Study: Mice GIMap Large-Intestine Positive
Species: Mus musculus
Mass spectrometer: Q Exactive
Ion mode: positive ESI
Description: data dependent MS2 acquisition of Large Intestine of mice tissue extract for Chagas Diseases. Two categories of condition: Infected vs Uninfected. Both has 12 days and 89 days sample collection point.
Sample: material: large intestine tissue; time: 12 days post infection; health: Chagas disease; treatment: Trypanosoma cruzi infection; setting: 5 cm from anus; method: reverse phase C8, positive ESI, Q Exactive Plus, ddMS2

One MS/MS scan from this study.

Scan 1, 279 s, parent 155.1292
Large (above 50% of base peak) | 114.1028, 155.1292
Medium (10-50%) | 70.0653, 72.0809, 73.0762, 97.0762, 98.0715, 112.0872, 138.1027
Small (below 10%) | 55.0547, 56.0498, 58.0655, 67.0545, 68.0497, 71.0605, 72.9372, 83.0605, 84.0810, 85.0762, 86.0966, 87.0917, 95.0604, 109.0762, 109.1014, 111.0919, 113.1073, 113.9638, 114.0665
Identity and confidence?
Peaks explained: 114.1028 C5H12N3+, 112.0872 C5H10N3+, 98.0715 C4H8N3+, 72.0809 C4H10N+. Composition C7H15N4+; not identified further. Confidence 0.99.
